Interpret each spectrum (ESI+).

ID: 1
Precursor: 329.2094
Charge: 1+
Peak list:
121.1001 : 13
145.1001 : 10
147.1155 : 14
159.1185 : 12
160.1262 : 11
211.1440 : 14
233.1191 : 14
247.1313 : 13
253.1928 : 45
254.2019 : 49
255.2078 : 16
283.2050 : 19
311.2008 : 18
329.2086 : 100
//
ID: The ion is C21H29O3+. Estimated probability 0.94. RT = 3.7 min.
Peak formulas, by exact mass: m/z 329.2086 precursor | m/z 311.2008 C21H27O2+ loss of H2O | m/z 283.2050 C20H27O+ loss of CH2O2 | m/z 253.1928 C19H25+ loss of C2H4O3 | m/z 247.1313 C15H19O3+ loss of C6H10 | m/z 147.1155 C11H15+ loss of C10H14O3 | m/z 145.1001 C11H13+ loss of C10H16O3 | m/z 121.1001 C9H13+

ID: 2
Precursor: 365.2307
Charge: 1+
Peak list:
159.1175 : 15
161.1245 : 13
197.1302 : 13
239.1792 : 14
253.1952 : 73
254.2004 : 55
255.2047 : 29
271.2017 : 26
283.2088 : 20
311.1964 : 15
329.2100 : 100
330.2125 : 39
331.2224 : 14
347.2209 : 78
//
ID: The ion is C21H33O5+. Estimated probability 0.98. RT = 3.7 min.
Peak formulas, by exact mass: m/z 347.2209 C21H31O4+ loss of H2O | m/z 329.2100 C21H29O3+ loss of 2 H2O | m/z 311.1964 C21H27O2+ loss of 3 H2O | m/z 271.2017 C19H27O+ loss of C2H6O4 | m/z 253.1952 C19H25+ loss of C2H8O5 | m/z 239.1792 C18H23+ loss of C3H10O5 | m/z 197.1302 C15H17+ loss of C6H16O5

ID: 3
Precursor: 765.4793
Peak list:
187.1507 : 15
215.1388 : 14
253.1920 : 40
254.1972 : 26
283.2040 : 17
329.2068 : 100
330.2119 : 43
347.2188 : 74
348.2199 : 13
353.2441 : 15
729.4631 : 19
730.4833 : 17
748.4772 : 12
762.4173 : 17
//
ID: No annotation. RT = 3.7 min

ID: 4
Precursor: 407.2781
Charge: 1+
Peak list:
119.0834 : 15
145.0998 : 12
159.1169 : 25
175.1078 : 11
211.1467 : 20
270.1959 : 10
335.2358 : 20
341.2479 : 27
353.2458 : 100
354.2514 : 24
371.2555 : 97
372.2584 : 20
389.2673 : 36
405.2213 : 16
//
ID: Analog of 3alpha,6beta,7beta,12alpha-Tetrahydroxy-5beta-cholan-24-oic Acid (CC(CCC(=O)O)C1CCC2C3C(O)C(O)C4CC(O)CCC4(C)C3CC(O)C12C); mass difference -18.0106, -H2O. 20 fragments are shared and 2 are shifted. Ion formula C24H39O5+. The link is tentative. RT = 3.7 min.
Peak formulas, by exact mass: m/z 389.2673 C24H37O4+ loss of H2O | m/z 371.2555 C24H35O3+ loss of 2 H2O | m/z 353.2458 C24H33O2+ loss of 3 H2O | m/z 341.2479 C23H33O2+ loss of CH6O3 | m/z 335.2358 C24H31O+ loss of H8O4 | m/z 211.1467 C16H19+ loss of C8H20O5 | m/z 159.1169 C12H15+ | m/z 145.0998 C11H13+

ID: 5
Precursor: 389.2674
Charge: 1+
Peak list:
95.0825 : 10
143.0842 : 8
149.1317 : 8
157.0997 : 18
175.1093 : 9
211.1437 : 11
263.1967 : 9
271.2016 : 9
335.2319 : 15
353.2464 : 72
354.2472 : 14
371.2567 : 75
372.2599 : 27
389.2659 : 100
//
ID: The ion is C24H37O4+. Estimated probability 1.00. RT = 3.8 min.
Peak formulas, by exact mass: m/z 389.2659 precursor | m/z 371.2567 C24H35O3+ loss of H2O | m/z 353.2464 C24H33O2+ loss of 2 H2O | m/z 263.1967 C17H27O2+ loss of C7H10O2 | m/z 175.1093 C12H15O+ | m/z 157.0997 C12H13+ | m/z 149.1317 C11H17+ | m/z 143.0842 C11H11+
Candidates, with the chance of each: 3,12-Diketocholanic acid, CC(CCC(=O)O)C1CCC2C3CCC4CC(=O)CCC4(C)C3CC(=O)C12C as [M+H]+, p=11% | 3beta,7alpha,12alpha-Trihydroxychol-5-en-24-oic Acid, CC(CCC(=O)O)C1CCC2C3C(O)C=C4CC(O)CCC4(C)C3CC(O)C12C as [M+H-H2O]+, p=3% | other, p=86%

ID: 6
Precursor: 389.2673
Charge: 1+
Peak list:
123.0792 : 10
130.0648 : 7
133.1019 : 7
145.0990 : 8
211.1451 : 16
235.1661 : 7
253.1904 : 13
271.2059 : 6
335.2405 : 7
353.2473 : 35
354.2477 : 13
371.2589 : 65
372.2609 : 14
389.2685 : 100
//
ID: The ion is C24H37O4+. Estimated probability 1.00. RT = 3.8 min.
Peak formulas, by exact mass: m/z 389.2685 precursor | m/z 371.2589 C24H35O3+ loss of H2O | m/z 353.2473 C24H33O2+ loss of 2 H2O | m/z 271.2059 C19H27O+ loss of C5H10O3 | m/z 235.1661 C15H23O2+ loss of C9H14O2 | m/z 211.1451 C16H19+ loss of C8H18O4 | m/z 145.0990 C11H13+ | m/z 133.1019 C10H13+ | m/z 123.0792 C8H11O+

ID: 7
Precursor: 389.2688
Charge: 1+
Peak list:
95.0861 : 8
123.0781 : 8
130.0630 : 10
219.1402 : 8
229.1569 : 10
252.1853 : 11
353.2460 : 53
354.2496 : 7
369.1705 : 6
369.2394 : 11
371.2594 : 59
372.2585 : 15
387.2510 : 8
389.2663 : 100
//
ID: The ion is C24H37O4+. Likely class: Steroids and steroid derivatives. Estimated probability 0.91. RT = 3.9 min.
Peak formulas, by exact mass: m/z 389.2663 precursor | m/z 371.2594 C24H35O3+ loss of H2O | m/z 353.2460 C24H33O2+ loss of 2 H2O | m/z 229.1569 C16H21O+ loss of C8H16O3 | m/z 95.0861 C7H11+

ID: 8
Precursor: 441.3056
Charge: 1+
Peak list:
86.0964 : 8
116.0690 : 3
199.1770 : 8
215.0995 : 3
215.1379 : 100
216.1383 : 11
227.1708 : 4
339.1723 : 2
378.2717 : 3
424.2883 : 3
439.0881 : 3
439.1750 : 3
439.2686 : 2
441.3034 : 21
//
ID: C22H41N4O5+; most likely C22H40N4O5 as [M+H]+. No structure assigned. Estimated probability 0.95. RT = 3.9 min.
Peak formulas, by exact mass: m/z 441.3034 precursor | m/z 215.1379 C10H19N2O3+ | m/z 86.0964 C5H12N+
Candidates for C22H40N4O5 [M+H]+, with the chance of each: CC(C)CC(N)C(=O)NC(CC(C)C)C(=O)N1CCCC1C(=O)NC(C(=O)O)C(C)C (in silico), p=5% | CCC(C)C(NC(=O)C(N)CC(C)C)C(=O)N1CCCC1C(=O)NC(C(=O)O)C(C)C (in silico), p=3% | CCC(C)C(N)C(=O)NC(CC(C)C)C(=O)N1CCCC1C(=O)NC(C(=O)O)C(C)C (in silico), p=3% | other, p=89%

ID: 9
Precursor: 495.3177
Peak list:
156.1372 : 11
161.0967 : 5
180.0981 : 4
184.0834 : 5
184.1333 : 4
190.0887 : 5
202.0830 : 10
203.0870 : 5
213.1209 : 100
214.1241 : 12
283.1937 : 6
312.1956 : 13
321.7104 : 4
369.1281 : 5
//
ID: Not annotated. RT = 4.0 min

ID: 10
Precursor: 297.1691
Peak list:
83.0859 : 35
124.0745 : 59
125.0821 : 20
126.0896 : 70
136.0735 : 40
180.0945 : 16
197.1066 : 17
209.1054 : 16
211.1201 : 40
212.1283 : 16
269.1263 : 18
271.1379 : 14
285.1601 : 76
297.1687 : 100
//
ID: No confident match or formula. RT = 4.1 min

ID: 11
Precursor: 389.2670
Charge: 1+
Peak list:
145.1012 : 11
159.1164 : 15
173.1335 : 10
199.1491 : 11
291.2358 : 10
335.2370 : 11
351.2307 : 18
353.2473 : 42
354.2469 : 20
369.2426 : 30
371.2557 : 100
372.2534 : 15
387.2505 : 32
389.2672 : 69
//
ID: The ion is C24H37O4+. Estimated probability 1.00. RT = 4.2 min.
Peak formulas, by exact mass: m/z 389.2672 precursor | m/z 371.2557 C24H35O3+ loss of H2O | m/z 353.2473 C24H33O2+ loss of 2 H2O | m/z 335.2370 C24H31O+ loss of 3 H2O | m/z 159.1164 C12H15+ | m/z 145.1012 C11H13+
Candidates for C24H36O4 [M+H]+, with the chance of each: 3,12-Diketocholanic acid, CC(CCC(=O)O)C1CCC2C3CCC4CC(=O)CCC4(C)C3CC(=O)C12C, p=12% | 3beta-Hydroxy-11-oxo-5beta-chol-8-en-24-oic Acid, CC(CCC(=O)O)C1CCC2C3=C(C(=O)CC21C)C1(C)CCC(O)CC1CC3, p=4% | 3beta-Hydroxy-7-oxochol-5-en-24-oic Acid, CC(CCC(=O)O)C1CCC2C3C(=O)C=C4CC(O)CCC4(C)C3CCC12C, p=4% | other, p=80%

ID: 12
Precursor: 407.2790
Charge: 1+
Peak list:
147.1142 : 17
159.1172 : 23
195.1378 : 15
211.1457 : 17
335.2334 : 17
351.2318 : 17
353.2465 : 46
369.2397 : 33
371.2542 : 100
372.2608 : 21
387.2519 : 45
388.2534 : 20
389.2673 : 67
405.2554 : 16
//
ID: The ion is C24H39O5+. Estimated probability 1.00. RT = 4.2 min.
Peak formulas, by exact mass: m/z 389.2673 C24H37O4+ loss of H2O | m/z 371.2542 C24H35O3+ loss of 2 H2O | m/z 353.2465 C24H33O2+ loss of 3 H2O | m/z 335.2334 C24H31O+ loss of H8O4 | m/z 211.1457 C16H19+ loss of C8H20O5 | m/z 195.1378 C12H19O2+ | m/z 159.1172 C12H15+

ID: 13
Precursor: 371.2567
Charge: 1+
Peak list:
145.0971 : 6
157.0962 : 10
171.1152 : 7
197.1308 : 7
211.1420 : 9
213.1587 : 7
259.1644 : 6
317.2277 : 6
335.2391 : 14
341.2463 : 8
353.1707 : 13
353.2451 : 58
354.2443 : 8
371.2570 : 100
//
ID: The ion is C24H35O3+. May be an in-source fragment. Estimated probability 0.97. RT = 4.2 min.
Peak formulas, by exact mass: m/z 371.2570 precursor | m/z 353.2451 C24H33O2+ loss of H2O | m/z 341.2463 C23H33O2+ loss of CH2O | m/z 197.1308 C15H17+ loss of C9H18O3 | m/z 171.1152 C13H15+

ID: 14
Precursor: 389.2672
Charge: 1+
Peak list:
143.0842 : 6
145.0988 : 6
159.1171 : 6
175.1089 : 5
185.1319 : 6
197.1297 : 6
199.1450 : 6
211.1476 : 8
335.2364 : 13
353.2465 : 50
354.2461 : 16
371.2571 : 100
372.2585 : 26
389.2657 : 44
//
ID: The ion is C24H37O4+. Likely class: Steroids and steroid derivatives. Estimated probability 1.00. RT = 4.3 min.
Peak formulas, by exact mass: m/z 389.2657 precursor | m/z 371.2571 C24H35O3+ loss of H2O | m/z 353.2465 C24H33O2+ loss of 2 H2O | m/z 335.2364 C24H31O+ loss of 3 H2O | m/z 211.1476 C16H19+ loss of C8H18O4 | m/z 197.1297 C15H17+ loss of C9H20O4 | m/z 185.1319 C14H17+ | m/z 159.1171 C12H15+ | m/z 143.0842 C11H11+

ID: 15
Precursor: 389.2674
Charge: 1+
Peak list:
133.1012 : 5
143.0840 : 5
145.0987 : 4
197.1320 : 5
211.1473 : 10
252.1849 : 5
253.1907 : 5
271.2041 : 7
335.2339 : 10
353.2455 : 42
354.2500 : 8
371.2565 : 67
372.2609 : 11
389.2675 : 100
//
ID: The ion is C24H37O4+. Estimated probability 1.00. RT = 4.3 min.
Peak formulas, by exact mass: m/z 389.2675 precursor | m/z 371.2565 C24H35O3+ loss of H2O | m/z 353.2455 C24H33O2+ loss of 2 H2O | m/z 335.2339 C24H31O+ loss of 3 H2O | m/z 271.2041 C19H27O+ loss of C5H10O3 | m/z 211.1473 C16H19+ loss of C8H18O4 | m/z 197.1320 C15H17+ loss of C9H20O4 | m/z 143.0840 C11H11+ | m/z 133.1012 C10H13+

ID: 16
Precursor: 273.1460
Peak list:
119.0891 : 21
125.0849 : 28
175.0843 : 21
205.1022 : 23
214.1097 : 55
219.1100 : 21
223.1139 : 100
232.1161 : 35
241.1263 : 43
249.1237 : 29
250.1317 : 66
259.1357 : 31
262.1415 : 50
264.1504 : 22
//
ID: No annotation. RT = 4.3 min

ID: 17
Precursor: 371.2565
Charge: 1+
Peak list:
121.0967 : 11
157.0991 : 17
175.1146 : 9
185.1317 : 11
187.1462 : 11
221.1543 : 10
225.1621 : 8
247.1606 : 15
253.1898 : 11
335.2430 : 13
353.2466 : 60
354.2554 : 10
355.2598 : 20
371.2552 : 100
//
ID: The ion is C24H35O3+. May be an in-source fragment. Estimated probability 0.96. RT = 4.3 min.
Peak formulas, by exact mass: m/z 371.2552 precursor | m/z 353.2466 C24H33O2+ loss of H2O | m/z 225.1621 C17H21+ loss of C7H14O3 | m/z 221.1543 C14H21O2+ loss of C10H14O | m/z 187.1462 C14H19+ loss of C10H16O3 | m/z 185.1317 C14H17+ loss of C10H18O3 | m/z 157.0991 C12H13+

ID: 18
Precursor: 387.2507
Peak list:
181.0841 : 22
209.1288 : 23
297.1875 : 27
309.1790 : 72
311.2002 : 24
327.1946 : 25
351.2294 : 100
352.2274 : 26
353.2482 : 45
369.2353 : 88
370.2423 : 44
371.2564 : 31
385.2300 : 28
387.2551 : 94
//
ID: Unknown. RT = 4.4 min

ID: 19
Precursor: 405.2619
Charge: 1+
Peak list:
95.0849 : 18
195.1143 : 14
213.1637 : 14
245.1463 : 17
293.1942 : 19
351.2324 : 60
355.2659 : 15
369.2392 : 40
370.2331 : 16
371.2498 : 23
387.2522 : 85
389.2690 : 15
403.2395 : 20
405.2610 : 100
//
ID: The ion is C24H37O5+. Estimated probability 0.95. RT = 4.5 min.
Peak formulas, by exact mass: m/z 405.2610 precursor | m/z 387.2522 C24H35O4+ loss of H2O | m/z 369.2392 C24H33O3+ loss of 2 H2O | m/z 351.2324 C24H31O2+ loss of 3 H2O | m/z 213.1637 C16H21+ loss of C8H16O5 | m/z 195.1143 C15H15+ | m/z 95.0849 C7H11+
Candidates for C24H36O5 [M+H]+, with the chance of each: 2beta,3beta-Dihydroxy-6-oxo-5alpha-chol-7-en-24-oic acid, CC(CCC(=O)O)C1CCC2C3=CC(=O)C4CC(O)C(O)CC4(C)C3CCC21C, p=14% | 3alpha-Hydroxy-1,7-dioxo-5beta-cholan-24-oic Acid, CC(CCC(=O)O)C1CCC2C3C(=O)CC4CC(O)CC(=O)C4(C)C3CCC12C, p=6% | 6,7-diketolithocholic acid, CC(CCC(=O)O)C1CCC2C3C(=O)C(=O)C4CC(O)CCC4(C)C3CCC12C, p=4% | other, p=76%

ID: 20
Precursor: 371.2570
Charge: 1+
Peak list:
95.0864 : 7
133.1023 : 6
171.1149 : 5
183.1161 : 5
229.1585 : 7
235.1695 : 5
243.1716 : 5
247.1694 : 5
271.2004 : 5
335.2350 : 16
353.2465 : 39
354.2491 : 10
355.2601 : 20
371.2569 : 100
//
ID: The ion is C24H35O3+. Estimated probability 0.98. RT = 4.5 min.
Peak formulas, by exact mass: m/z 371.2569 precursor | m/z 353.2465 C24H33O2+ loss of H2O | m/z 335.2350 C24H31O+ loss of 2 H2O | m/z 247.1694 C16H23O2+ loss of C8H12O | m/z 243.1716 C17H23O+ loss of C7H12O2 | m/z 235.1695 C15H23O2+ loss of C9H12O | m/z 229.1585 C16H21O+ loss of C8H14O2 | m/z 183.1161 C14H15+ loss of C10H20O3 | m/z 171.1149 C13H15+ | m/z 95.0864 C7H11+

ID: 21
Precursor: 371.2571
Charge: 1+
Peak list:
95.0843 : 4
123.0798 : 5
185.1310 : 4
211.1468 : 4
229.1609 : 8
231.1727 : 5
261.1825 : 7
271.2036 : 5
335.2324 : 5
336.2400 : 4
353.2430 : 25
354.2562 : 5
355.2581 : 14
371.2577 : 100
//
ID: The ion is C24H35O3+. Estimated probability 0.96. RT = 4.5 min.
Peak formulas, by exact mass: m/z 371.2577 precursor | m/z 353.2430 C24H33O2+ loss of H2O | m/z 335.2324 C24H31O+ loss of 2 H2O | m/z 271.2036 C19H27O+ loss of C5H8O2 | m/z 261.1825 C17H25O2+ loss of C7H10O | m/z 231.1727 C16H23O+ loss of C8H12O2 | m/z 211.1468 C16H19+ loss of C8H16O3 | m/z 185.1310 C14H17+ loss of C10H18O3 | m/z 123.0798 C8H11O+ | m/z 95.0843 C7H11+

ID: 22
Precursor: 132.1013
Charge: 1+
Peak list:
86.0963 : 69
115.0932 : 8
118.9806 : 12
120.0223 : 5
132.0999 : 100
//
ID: C6H14NO2+; most likely C6H13NO2 as [M+H]+. No structure assigned. Likely class: Carboxylic acids and derivatives. Estimated probability 0.96. RT = 4.6 min.
Peak formulas, by exact mass: m/z 132.0999 precursor | m/z 86.0963 C5H12N+ loss of CH2O2
Candidates for C6H13NO2 [M+H]+, with the chance of each: Isoleucine, CCC(C)C(N)C(=O)O, p=30% | Leucine, CC(C)CC(N)C(=O)O, p=4% | other, p=66%

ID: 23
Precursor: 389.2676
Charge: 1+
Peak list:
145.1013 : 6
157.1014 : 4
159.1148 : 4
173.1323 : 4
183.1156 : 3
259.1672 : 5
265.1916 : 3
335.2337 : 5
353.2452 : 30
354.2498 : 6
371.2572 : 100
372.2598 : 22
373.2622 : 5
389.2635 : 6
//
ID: The ion is C24H37O4+. Estimated probability 1.00. RT = 4.6 min.
Peak formulas, by exact mass: m/z 389.2635 precursor | m/z 371.2572 C24H35O3+ loss of H2O | m/z 353.2452 C24H33O2+ loss of 2 H2O | m/z 335.2337 C24H31O+ loss of 3 H2O | m/z 259.1672 C17H23O2+ loss of C7H14O2 | m/z 159.1148 C12H15+ | m/z 157.1014 C12H13+ | m/z 145.1013 C11H13+

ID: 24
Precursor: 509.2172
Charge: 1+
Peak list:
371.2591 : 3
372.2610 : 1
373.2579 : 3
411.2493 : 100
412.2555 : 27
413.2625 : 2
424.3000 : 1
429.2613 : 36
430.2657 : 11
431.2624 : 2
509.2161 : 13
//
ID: C24H38NaO8S+; most likely C24H38O8S as [M+Na]+. No structure assigned. Estimated probability 0.99. RT = 4.7 min.
Peak formulas, by exact mass: m/z 509.2161 precursor | m/z 429.2613 C24H38NaO5+ loss of SO3 | m/z 411.2493 C24H36NaO4+ loss of H2O4S
Candidates for C24H38O8S [M+Na]+, with the chance of each: CC(CCC(=O)O)C1CCC2C3C(O)CC4CC(OS(=O)(=O)O)CCC4(C)C3CC(=O)C12C (in silico), p=13% | CC(CCC(=O)O)C1CCC2C3C(OS(=O)(=O)O)CC4CC(=O)CCC4(C)C3CC(O)C12C, p=13% | CC(CCC(=O)O)C1CCC2C3C(=O)CC4CC(O)CCC4(C)C3CC(OS(=O)(=O)O)C12C (in silico), p=3% | other, p=71%

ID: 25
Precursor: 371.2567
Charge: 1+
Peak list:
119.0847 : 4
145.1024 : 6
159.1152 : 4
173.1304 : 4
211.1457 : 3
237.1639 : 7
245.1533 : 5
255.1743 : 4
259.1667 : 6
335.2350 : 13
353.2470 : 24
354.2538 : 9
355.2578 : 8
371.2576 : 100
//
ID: The ion is C24H35O3+. Likely class: Steroids and steroid derivatives. May be an in-source fragment. Estimated probability 1.00. RT = 4.7 min.
Peak formulas, by exact mass: m/z 371.2576 precursor | m/z 353.2470 C24H33O2+ loss of H2O | m/z 335.2350 C24H31O+ loss of 2 H2O | m/z 259.1667 C17H23O2+ loss of C7H12O | m/z 255.1743 C18H23O+ loss of C6H12O2 | m/z 245.1533 C16H21O2+ loss of C8H14O | m/z 237.1639 C18H21+ loss of C6H14O3 | m/z 211.1457 C16H19+ loss of C8H16O3 | m/z 173.1304 C13H17+ loss of C11H18O3 | m/z 159.1152 C12H15+ | m/z 119.0847 C9H11+

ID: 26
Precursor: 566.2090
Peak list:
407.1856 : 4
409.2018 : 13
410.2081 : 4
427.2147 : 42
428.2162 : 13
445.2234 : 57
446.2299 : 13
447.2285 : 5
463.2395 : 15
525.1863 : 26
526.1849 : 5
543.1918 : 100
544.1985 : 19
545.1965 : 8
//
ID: No annotation. RT = 4.7 min

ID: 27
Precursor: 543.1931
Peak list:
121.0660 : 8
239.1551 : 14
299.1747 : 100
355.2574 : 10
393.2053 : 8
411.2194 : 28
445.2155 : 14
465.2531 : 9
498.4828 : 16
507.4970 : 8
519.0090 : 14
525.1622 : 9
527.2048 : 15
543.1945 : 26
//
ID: Unassigned. RT = 4.7 min

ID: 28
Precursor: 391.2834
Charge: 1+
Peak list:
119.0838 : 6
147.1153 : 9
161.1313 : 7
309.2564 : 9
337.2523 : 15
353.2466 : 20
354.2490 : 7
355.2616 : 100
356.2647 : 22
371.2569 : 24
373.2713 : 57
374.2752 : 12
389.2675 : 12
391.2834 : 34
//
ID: The ion is C24H39O4+. Estimated probability 1.00. RT = 4.7 min.
Peak formulas, by exact mass: m/z 391.2834 precursor | m/z 373.2713 C24H37O3+ loss of H2O | m/z 355.2616 C24H35O2+ loss of 2 H2O | m/z 337.2523 C24H33O+ loss of 3 H2O | m/z 309.2564 C23H33+ loss of CH6O4 | m/z 161.1313 C12H17+ | m/z 147.1153 C11H15+ | m/z 119.0838 C9H11+

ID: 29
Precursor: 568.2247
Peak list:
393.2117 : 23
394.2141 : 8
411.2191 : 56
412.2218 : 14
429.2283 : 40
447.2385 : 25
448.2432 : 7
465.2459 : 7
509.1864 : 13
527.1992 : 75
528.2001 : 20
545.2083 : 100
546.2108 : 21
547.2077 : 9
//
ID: No annotation. RT = 4.7 min

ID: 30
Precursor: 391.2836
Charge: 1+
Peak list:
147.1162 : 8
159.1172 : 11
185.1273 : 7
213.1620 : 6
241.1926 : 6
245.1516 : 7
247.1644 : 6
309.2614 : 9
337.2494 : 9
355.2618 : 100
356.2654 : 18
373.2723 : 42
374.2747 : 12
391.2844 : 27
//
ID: The ion is C24H39O4+. Estimated probability 1.00. RT = 4.8 min.
Peak formulas, by exact mass: m/z 391.2844 precursor | m/z 373.2723 C24H37O3+ loss of H2O | m/z 355.2618 C24H35O2+ loss of 2 H2O | m/z 337.2494 C24H33O+ loss of 3 H2O | m/z 245.1516 C16H21O2+ loss of C8H18O2 | m/z 241.1926 C18H25+ loss of C6H14O4 | m/z 213.1620 C16H21+ loss of C8H18O4 | m/z 159.1172 C12H15+ | m/z 147.1162 C11H15+

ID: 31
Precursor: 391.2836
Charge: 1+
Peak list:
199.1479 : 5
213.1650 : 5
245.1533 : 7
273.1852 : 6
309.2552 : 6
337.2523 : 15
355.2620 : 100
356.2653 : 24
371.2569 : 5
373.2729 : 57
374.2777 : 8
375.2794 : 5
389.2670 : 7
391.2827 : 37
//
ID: The ion is C24H39O4+. Estimated probability 1.00. RT = 4.8 min.
Peak formulas, by exact mass: m/z 391.2827 precursor | m/z 373.2729 C24H37O3+ loss of H2O | m/z 355.2620 C24H35O2+ loss of 2 H2O | m/z 337.2523 C24H33O+ loss of 3 H2O | m/z 309.2552 C23H33+ loss of CH6O4 | m/z 273.1852 C18H25O2+ loss of C6H14O2 | m/z 245.1533 C16H21O2+ loss of C8H18O2 | m/z 199.1479 C15H19+ loss of C9H20O4

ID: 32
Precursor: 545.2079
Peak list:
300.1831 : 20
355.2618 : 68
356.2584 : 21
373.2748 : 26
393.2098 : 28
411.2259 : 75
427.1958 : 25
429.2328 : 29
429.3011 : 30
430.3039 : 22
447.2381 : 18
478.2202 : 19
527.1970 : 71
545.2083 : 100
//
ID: No confident match or formula. RT = 4.8 min

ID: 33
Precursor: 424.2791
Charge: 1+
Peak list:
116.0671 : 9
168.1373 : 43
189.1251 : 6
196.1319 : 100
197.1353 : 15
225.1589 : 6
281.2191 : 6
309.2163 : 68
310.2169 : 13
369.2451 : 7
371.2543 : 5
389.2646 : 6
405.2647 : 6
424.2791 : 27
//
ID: C22H38N3O5+; most likely C22H37N3O5 as [M+H]+. No structure assigned. Estimated probability 0.93. RT = 4.8 min.
Peak formulas, by exact mass: m/z 424.2791 precursor | m/z 309.2163 C17H29N2O3+ loss of C5H9NO2 | m/z 281.2191 C16H29N2O2+ loss of C6H9NO3 | m/z 225.1589 C12H21N2O2+ loss of C10H17NO3 | m/z 196.1319 C11H18NO2+ | m/z 168.1373 C10H18NO+

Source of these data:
Sample origin: Mus musculus
Instrument: maXis
This injection: method: reverse phase C18, ESI positive, maXis Impact HD; material: feces; antibiotics: none; health: obese only; genotype: wild type; strain: C57Bl/6; time: 6 months; treatment: high-fat diet; extract: ethanol-water (9:1)
Study: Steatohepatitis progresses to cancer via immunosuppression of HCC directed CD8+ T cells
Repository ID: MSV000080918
